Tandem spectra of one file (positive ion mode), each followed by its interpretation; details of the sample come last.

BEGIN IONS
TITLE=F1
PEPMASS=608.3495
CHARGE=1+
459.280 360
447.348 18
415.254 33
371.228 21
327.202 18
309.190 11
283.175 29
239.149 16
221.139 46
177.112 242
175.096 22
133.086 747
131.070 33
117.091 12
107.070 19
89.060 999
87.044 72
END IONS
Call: C25H54NO15+; most likely C25H50O15 as [M+NH4]+. No structure assigned. Retention 4.0 min.
Ranked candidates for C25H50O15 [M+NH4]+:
OCCOCCOCCOCCOCCOCCOCCOCCOCCOCCOC1OCC(O)C(O)C1O (in silico) (0.13)
OCCOCCOCCOCCOCCOCCOCCOCCOCCOCCOC1OC(CO)C(O)C1O (in silico) (0.06)
O=C(O)OCCOCCOCCOCCOCCOCCOCCOCCOCCOCCOCCOCCO (0.04)
other (0.77)
Peak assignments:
m/z 87.044 C4H7O2+
m/z 89.060 C4H9O2+
m/z 133.086 C6H13O3+
m/z 177.112 C8H17O4+
m/z 221.139 C10H21O5+
m/z 459.280 C20H43O11+

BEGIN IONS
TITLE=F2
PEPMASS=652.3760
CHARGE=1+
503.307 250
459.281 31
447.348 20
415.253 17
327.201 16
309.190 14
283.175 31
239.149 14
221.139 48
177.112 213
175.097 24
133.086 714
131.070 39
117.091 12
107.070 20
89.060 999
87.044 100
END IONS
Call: C27H58NO16+; most likely C27H54O16 as [M+NH4]+. No structure assigned. Retention 4.1 min.
Ranked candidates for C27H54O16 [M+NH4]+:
OCCOCCOCCOCCOCCOCCOCCOCCOCCOCCOCCOC1OCC(O)C(O)C1O (in silico) (0.13)
OCCOCCOCCOCCOCCOCCOCCOCCOCCOCCOCCOC1OC(CO)C(O)C1O (in silico) (0.03)
COC(=O)C(O)C(O)COCCOCCOCCOCCOCCOCCOCCOCCOCCOCCOCCO (in silico) (0.03)
other (0.81)
Peak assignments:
m/z 87.044 C4H7O2+
m/z 89.060 C4H9O2+
m/z 133.086 C6H13O3+
m/z 177.112 C8H17O4+
m/z 221.139 C10H21O5+
m/z 503.307 C22H47O12+

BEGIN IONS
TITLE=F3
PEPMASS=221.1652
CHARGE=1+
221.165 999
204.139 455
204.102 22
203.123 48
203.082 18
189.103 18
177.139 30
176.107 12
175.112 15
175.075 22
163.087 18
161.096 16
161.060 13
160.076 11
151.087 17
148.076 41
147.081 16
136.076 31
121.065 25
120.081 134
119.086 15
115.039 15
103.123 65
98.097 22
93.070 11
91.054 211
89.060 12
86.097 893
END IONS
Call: C13H21N2O+; most likely C13H20N2O as [M+H]+. No structure assigned. Retention 3.3 min.
Ranked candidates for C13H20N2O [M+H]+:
N-(5-aminopentyl)-2-phenylacetamide, NCCCCCNC(=O)Cc1ccccc1 (in silico) (0.23)
other (0.77)
Peak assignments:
m/z 86.097 C5H12N+
m/z 91.054 C7H7+
m/z 103.123 C5H15N2+
m/z 120.081 C8H10N+
m/z 148.076 C9H10NO+
m/z 204.139 C13H18NO+
m/z 221.165 C13H21N2O+ (precursor)

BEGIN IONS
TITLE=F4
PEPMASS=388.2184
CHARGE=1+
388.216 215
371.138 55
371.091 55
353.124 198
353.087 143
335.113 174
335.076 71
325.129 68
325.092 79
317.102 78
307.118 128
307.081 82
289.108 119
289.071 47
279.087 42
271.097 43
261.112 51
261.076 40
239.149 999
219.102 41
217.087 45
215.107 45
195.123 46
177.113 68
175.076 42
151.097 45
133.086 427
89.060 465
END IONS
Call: C15H34NO10+; most likely C15H30O10 as [M+NH4]+. No structure assigned. Retention 2.7 min.
Peak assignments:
m/z 89.060 C4H9O2+
m/z 133.086 C6H13O3+
m/z 151.097 C6H15O4+
m/z 175.076 C11H11O2+
m/z 177.113 C8H17O4+
m/z 195.123 C8H19O5+
m/z 239.149 C10H23O6+
m/z 388.216 C15H34NO10+ (precursor)

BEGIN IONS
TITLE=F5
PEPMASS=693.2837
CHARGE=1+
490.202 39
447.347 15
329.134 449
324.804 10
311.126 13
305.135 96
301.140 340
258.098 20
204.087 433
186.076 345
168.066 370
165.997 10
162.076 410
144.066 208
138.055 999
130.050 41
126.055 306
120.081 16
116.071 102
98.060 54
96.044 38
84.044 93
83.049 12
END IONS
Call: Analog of (NAG)(anNAM)-Ae (CC(=O)NC1C(OC2C3COC(O3)C(NC(C)=O)C2OC(C)C(=O)NC(C)C(=O)NC(CCC(=O)O)C(=O)O)OC(CO)C(O)C1O); mass difference +14.0157, +CH2. So [M+H]+ of C28H44N4O16. Likely change: one more CH2 (methylated form or homolog). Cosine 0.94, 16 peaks. Retention 3.5 min.
Peak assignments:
m/z 84.044 C4H6NO+
m/z 96.044 C5H6NO+
m/z 98.060 C5H8NO+
m/z 116.071 C5H10NO2+
m/z 126.055 C6H8NO2+
m/z 130.050 C5H8NO3+
m/z 138.055 C7H8NO2+
m/z 144.066 C6H10NO3+
m/z 162.076 C6H12NO4+
m/z 168.066 C8H10NO3+
m/z 186.076 C8H12NO4+
m/z 204.087 C8H14NO5+
m/z 258.098 C11H16NO6+
m/z 301.140 C13H21N2O6+
m/z 305.135 C12H21N2O7+
m/z 329.134 C14H21N2O7+

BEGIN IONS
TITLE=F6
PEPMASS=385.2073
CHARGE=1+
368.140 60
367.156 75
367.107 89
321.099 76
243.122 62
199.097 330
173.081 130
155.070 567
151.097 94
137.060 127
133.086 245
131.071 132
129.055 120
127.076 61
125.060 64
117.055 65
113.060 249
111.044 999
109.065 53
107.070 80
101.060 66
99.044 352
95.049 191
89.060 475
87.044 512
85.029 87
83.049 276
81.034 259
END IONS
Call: C16H33O10+; most likely C16H32O10 as [M+H]+. No structure assigned. Retention 2.6 min.
Peak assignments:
m/z 81.034 C5H5O+
m/z 83.049 C5H7O+
m/z 85.029 C4H5O2+
m/z 87.044 C4H7O2+
m/z 89.060 C4H9O2+
m/z 95.049 C6H7O+
m/z 99.044 C5H7O2+
m/z 101.060 C5H9O2+
m/z 107.070 C4H11O3+
m/z 109.065 C7H9O+
m/z 111.044 C6H7O2+
m/z 113.060 C6H9O2+
m/z 117.055 C5H9O3+
m/z 125.060 C7H9O2+
m/z 127.076 C7H11O2+
m/z 129.055 C6H9O3+
m/z 131.071 C6H11O3+
m/z 133.086 C6H13O3+
m/z 137.060 C8H9O2+
m/z 151.097 C6H15O4+
m/z 155.070 C8H11O3+
m/z 173.081 C8H13O4+
m/z 199.097 C10H15O4+

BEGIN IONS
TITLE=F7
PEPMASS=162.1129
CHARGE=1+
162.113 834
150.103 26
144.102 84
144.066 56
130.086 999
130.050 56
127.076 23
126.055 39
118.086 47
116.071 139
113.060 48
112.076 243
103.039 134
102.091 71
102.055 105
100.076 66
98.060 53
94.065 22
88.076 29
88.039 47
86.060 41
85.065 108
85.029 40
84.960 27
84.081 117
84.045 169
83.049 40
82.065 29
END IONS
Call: The ion is C7H16NO3+. Retention 0.6 min.
Peak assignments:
m/z 83.049 C5H7O+
m/z 84.045 C4H6NO+
m/z 84.081 C5H10N+
m/z 85.065 C5H9O+
m/z 86.060 C4H8NO+
m/z 88.039 C3H6NO2+
m/z 98.060 C5H8NO+
m/z 100.076 C5H10NO+
m/z 102.055 C4H8NO2+
m/z 102.091 C5H12NO+
m/z 103.039 C4H7O3+
m/z 112.076 C6H10NO+
m/z 113.060 C6H9O2+
m/z 116.071 C5H10NO2+
m/z 118.086 C5H12NO2+
m/z 130.086 C6H12NO2+
m/z 144.102 C7H14NO2+
m/z 162.113 C7H16NO3+ (precursor)

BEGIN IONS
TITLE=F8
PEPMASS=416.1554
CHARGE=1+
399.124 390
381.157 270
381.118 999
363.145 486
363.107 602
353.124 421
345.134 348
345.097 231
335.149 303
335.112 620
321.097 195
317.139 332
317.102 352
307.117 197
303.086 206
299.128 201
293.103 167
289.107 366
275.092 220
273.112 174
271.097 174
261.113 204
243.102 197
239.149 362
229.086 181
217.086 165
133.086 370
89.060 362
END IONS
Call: C18H26NO10+; most likely C18H22O10 as [M+NH4]+. No structure assigned. Retention 3.7 min.
Peak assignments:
m/z 89.060 C4H9O2+
m/z 133.086 C6H13O3+
m/z 217.086 C13H13O3+
m/z 243.102 C15H15O3+
m/z 261.113 C15H17O4+
m/z 271.097 C16H15O4+
m/z 273.112 C16H17O4+
m/z 275.092 C15H15O5+
m/z 289.107 C16H17O5+
m/z 293.103 C15H17O6+
m/z 303.086 C16H15O6+
m/z 307.117 C16H19O6+
m/z 317.102 C17H17O6+
m/z 321.097 C16H17O7+
m/z 335.112 C17H19O7+
m/z 345.097 C18H17O7+
m/z 353.124 C17H21O8+
m/z 363.107 C18H19O8+
m/z 381.118 C18H21O9+

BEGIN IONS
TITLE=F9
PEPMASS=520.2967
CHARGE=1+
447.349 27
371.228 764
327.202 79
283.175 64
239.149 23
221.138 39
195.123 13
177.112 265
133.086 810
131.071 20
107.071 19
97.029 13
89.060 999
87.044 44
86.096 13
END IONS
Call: C21H46NO13+; most likely C21H42O13 as [M+NH4]+. No structure assigned. Retention 3.6 min.
Ranked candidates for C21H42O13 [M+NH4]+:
OCCOCCOCCOCCOCCOCCOCCOCCOC1OCC(O)C(O)C1O (in silico) (0.10)
OCCOCCOCCOCCOCCOCCOCCOCCOC1OC(CO)C(O)C1O (in silico) (0.05)
other (0.85)
Peak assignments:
m/z 87.044 C4H7O2+
m/z 89.060 C4H9O2+
m/z 133.086 C6H13O3+
m/z 177.112 C8H17O4+
m/z 283.175 C12H27O7+
m/z 327.202 C14H31O8+
m/z 371.228 C16H35O9+

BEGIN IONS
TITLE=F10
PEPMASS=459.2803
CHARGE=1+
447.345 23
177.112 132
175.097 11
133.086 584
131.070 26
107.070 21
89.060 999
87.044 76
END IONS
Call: The ion is C20H43O11+. Likely class: Organooxygen compounds. May be an in-source fragment. Retention 4.1 min.
Peak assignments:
m/z 87.044 C4H7O2+
m/z 89.060 C4H9O2+
m/z 133.086 C6H13O3+
m/z 177.112 C8H17O4+

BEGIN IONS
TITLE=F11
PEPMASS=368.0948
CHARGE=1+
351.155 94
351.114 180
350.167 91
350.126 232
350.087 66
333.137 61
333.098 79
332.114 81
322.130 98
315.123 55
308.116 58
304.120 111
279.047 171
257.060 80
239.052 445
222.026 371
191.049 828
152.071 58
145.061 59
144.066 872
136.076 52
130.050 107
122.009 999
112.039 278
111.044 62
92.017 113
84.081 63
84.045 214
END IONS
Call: C12H22N3O6S2+; most likely C12H21N3O6S2 as [M+H]+. No structure assigned. Retention 2.9 min.
Peak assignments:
m/z 84.045 C4H6NO+
m/z 84.081 C5H10N+
m/z 92.017 C2H6NOS+
m/z 111.044 C6H7O2+
m/z 112.039 C5H6NO2+
m/z 130.050 C5H8NO3+
m/z 136.076 C8H10NO+
m/z 144.066 C6H10NO3+
m/z 145.061 C5H9N2O3+
m/z 152.071 C8H10NO2+
m/z 191.049 C6H11N2O3S+
m/z 222.026 C7H12NO3S2+
m/z 239.052 C7H15N2O3S2+
m/z 257.060 C10H13N2O4S+
m/z 279.047 C9H15N2O4S2+
m/z 308.116 C12H22NO6S+

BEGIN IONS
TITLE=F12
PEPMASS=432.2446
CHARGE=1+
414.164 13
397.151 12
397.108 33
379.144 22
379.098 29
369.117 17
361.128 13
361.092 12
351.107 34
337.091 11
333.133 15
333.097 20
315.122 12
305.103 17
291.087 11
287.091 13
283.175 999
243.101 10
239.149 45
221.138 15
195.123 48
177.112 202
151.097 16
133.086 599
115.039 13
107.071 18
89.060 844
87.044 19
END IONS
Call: C17H38NO11+; most likely C17H34O11 as [M+NH4]+. No structure assigned. Retention 3.0 min.
Peak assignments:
m/z 89.060 C4H9O2+
m/z 133.086 C6H13O3+
m/z 177.112 C8H17O4+
m/z 195.123 C8H19O5+
m/z 239.149 C10H23O6+
m/z 283.175 C12H27O7+

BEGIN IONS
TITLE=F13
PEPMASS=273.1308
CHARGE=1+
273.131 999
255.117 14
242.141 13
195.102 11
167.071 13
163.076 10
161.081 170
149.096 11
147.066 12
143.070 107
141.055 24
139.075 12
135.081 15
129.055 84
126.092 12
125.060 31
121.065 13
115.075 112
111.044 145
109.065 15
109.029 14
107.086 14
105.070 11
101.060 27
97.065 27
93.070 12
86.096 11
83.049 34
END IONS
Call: C11H22NaO6+; most likely C11H22O6 as [M+Na]+. No structure assigned. This ion alone may not settle the call. Retention 3.8 min.
Peak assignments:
m/z 83.049 C5H7O+
m/z 93.070 C7H9+
m/z 97.065 C6H9O+
m/z 101.060 C5H9O2+
m/z 105.070 C8H9+
m/z 107.086 C8H11+
m/z 109.029 C6H5O2+
m/z 109.065 C7H9O+
m/z 111.044 C6H7O2+
m/z 115.075 C6H11O2+
m/z 121.065 C8H9O+
m/z 125.060 C7H9O2+
m/z 129.055 C6H9O3+
m/z 135.081 C9H11O+
m/z 139.075 C8H11O2+
m/z 141.055 C7H9O3+
m/z 143.070 C7H11O3+
m/z 147.066 C6H11O4+
m/z 149.096 C10H13O+
m/z 161.081 C7H13O4+
m/z 163.076 C10H11O2+
m/z 167.071 C9H11O3+
m/z 195.102 C11H15O3+
m/z 273.131 C11H22NaO6+ (precursor)

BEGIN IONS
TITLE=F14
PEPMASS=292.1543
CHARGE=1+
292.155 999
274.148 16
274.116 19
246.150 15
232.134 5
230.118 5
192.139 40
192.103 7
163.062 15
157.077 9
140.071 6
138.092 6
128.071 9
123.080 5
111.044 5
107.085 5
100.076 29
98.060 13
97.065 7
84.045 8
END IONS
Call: The ion is C16H22NO4+. Retention 1.4 min.
Ranked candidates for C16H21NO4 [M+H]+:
O=C1CC2CC3C(=O)C4(O)N5CCCC13C4(C2)C(O)CC5 (0.22)
other (0.78)
Peak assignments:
m/z 84.045 C4H6NO+
m/z 97.065 C6H9O+
m/z 98.060 C5H8NO+
m/z 100.076 C5H10NO+
m/z 107.085 C8H11+
m/z 111.044 C6H7O2+
m/z 123.080 C8H11O+
m/z 128.071 C6H10NO2+
m/z 138.092 C8H12NO+
m/z 140.071 C7H10NO2+
m/z 192.139 C12H18NO+
m/z 230.118 C14H16NO2+
m/z 232.134 C14H18NO2+
m/z 246.150 C15H20NO2+
m/z 292.155 C16H22NO4+ (precursor)

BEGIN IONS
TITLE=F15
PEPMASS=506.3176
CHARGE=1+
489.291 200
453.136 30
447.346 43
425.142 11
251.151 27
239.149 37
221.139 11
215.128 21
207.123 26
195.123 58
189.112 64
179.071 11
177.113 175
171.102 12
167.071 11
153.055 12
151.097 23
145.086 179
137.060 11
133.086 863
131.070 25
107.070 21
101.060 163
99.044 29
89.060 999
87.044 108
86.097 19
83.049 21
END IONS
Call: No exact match. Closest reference: undecaethylene glycol, OCCOCCOCCOCCOCCOCCOCCOCCOCCOCCOCCO ([M+NH4]+ 520.3328), shifted by -14.0157 (-CH2). Ion C21H48NO12+, neutral C21H44O12. The link is tentative. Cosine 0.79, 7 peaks. Retention 3.8 min.
Peak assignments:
m/z 87.044 C4H7O2+
m/z 89.060 C4H9O2+
m/z 131.070 C6H11O3+
m/z 133.086 C6H13O3+
m/z 177.113 C8H17O4+
m/z 207.123 C9H19O5+
m/z 221.139 C10H21O5+
m/z 489.291 C21H45O12+

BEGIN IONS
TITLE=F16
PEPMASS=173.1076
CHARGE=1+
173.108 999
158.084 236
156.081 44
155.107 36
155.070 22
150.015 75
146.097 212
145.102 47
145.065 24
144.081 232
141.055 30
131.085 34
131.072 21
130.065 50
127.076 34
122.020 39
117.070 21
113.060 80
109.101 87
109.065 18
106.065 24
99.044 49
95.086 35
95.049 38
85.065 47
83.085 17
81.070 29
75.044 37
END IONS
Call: The ion is C11H13N2+. Retention 4.2 min.
Peak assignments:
m/z 81.070 C6H9+
m/z 95.086 C7H11+
m/z 106.065 C7H8N+
m/z 117.070 C9H9+
m/z 130.065 C9H8N+
m/z 131.085 C10H11+
m/z 144.081 C10H10N+
m/z 146.097 C10H12N+
m/z 156.081 C11H10N+
m/z 158.084 C10H10N2+•
m/z 173.108 C11H13N2+ (precursor)

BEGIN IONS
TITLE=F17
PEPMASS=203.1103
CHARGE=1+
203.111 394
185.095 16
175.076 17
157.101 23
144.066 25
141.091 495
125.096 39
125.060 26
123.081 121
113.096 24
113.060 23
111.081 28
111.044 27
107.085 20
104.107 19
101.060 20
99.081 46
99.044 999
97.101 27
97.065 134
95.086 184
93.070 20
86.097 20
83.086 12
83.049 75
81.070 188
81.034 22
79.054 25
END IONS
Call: Tentative composition C10H19O2S+. Retention 1.2 min.
Peak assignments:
m/z 81.070 C6H9+
m/z 83.049 C5H7O+
m/z 95.086 C7H11+
m/z 97.065 C6H9O+
m/z 99.044 C5H7O2+
m/z 99.081 C6H11O+
m/z 123.081 C8H11O+
m/z 141.091 C8H13O2+
m/z 203.111 C10H19O2S+ (precursor)

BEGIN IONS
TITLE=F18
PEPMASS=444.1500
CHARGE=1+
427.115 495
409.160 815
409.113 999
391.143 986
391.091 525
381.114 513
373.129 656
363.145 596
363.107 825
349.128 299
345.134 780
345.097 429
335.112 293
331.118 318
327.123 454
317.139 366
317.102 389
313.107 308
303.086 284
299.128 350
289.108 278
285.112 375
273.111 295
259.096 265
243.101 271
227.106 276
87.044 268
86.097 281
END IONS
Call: The ion is C19H26NO11+. Retention 3.7 min.
Peak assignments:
m/z 87.044 C4H7O2+
m/z 227.106 C15H15O2+
m/z 243.101 C15H15O3+
m/z 259.096 C15H15O4+
m/z 285.112 C17H17O4+
m/z 289.108 C16H17O5+
m/z 299.128 C18H19O4+
m/z 303.086 C16H15O6+
m/z 313.107 C18H17O5+
m/z 317.102 C17H17O6+
m/z 317.139 C18H21O5+
m/z 331.118 C18H19O6+
m/z 335.112 C17H19O7+
m/z 345.097 C18H17O7+
m/z 349.128 C18H21O7+
m/z 363.107 C18H19O8+
m/z 409.113 C19H21O10+

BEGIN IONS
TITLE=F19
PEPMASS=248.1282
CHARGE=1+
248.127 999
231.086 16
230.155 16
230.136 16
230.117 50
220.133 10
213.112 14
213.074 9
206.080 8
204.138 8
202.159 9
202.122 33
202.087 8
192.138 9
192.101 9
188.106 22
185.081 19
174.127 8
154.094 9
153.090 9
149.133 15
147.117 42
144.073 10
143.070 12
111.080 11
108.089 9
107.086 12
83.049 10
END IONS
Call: The ion is C14H18NO3+. Retention 3.6 min.
Peak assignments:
m/z 83.049 C5H7O+
m/z 107.086 C8H11+
m/z 111.080 C7H11O+
m/z 143.070 C7H11O3+
m/z 147.117 C11H15+
m/z 149.133 C11H17+
m/z 153.090 C9H13O2+
m/z 174.127 C12H16N+
m/z 188.106 C12H14NO+
m/z 192.101 C11H14NO2+
m/z 192.138 C12H18NO+
m/z 202.087 C12H12NO2+
m/z 202.122 C13H16NO+
m/z 204.138 C13H18NO+
m/z 220.133 C13H18NO2+
m/z 230.117 C14H16NO2+
m/z 248.127 C14H18NO3+ (precursor)

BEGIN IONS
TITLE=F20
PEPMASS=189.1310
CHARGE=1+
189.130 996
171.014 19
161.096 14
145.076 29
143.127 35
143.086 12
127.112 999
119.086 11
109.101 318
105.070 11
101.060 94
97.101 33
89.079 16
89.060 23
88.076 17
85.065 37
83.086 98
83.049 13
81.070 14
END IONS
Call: The ion is C10H21OS+. Retention 3.3 min.
Ranked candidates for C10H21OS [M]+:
CC(=O)CCCCCC[S+](C)C (in silico) (0.11)
other (0.89)
Peak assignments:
m/z 83.086 C6H11+
m/z 109.101 C8H13+
m/z 127.112 C8H15O+
m/z 189.130 C10H21OS+ (precursor)

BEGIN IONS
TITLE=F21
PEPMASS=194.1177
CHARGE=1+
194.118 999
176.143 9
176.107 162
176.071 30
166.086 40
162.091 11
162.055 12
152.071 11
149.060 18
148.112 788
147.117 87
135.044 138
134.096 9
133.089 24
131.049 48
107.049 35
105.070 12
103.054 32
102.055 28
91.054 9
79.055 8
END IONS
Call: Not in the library, but it fragments like a known compound (CCNC(Cc1ccc(O)c(O)c1)C(=O)O) offset by -31.9898 = -O2. Formula C11H15NO2, [M+H]+. The link is tentative. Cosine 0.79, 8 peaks. Retention 2.0 min.
Peak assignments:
m/z 79.055 C6H7+
m/z 102.055 C4H8NO2+
m/z 103.054 C8H7+
m/z 105.070 C8H9+
m/z 107.049 C7H7O+
m/z 131.049 C9H7O+
m/z 135.044 C8H7O2+
m/z 148.112 C10H14N+
m/z 149.060 C9H9O2+
m/z 176.107 C11H14NO+
m/z 194.118 C11H16NO2+ (precursor)

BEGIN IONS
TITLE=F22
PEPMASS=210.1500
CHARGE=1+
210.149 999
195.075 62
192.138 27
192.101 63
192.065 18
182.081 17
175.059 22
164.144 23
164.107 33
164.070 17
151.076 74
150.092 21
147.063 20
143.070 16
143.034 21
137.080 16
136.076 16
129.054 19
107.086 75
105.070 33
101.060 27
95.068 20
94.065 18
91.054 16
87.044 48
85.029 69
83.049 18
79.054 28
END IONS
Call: The ion is C12H20NO2+. Retention 1.5 min.
Peak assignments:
m/z 79.054 C6H7+
m/z 83.049 C5H7O+
m/z 85.029 C4H5O2+
m/z 87.044 C4H7O2+
m/z 91.054 C7H7+
m/z 94.065 C6H8N+
m/z 101.060 C5H9O2+
m/z 105.070 C8H9+
m/z 107.086 C8H11+
m/z 136.076 C8H10NO+
m/z 150.092 C9H12NO+
m/z 151.076 C9H11O2+
m/z 164.107 C10H14NO+
m/z 164.144 C11H18N+
m/z 192.138 C12H18NO+
m/z 210.149 C12H20NO2+ (precursor)

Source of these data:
Source given for the study: environmental samples
Instrument: Q Exactive
Material: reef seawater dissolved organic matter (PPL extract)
Extract: solid-phase extraction (PPL)
Setting: coral reef, Moorea
Dataset: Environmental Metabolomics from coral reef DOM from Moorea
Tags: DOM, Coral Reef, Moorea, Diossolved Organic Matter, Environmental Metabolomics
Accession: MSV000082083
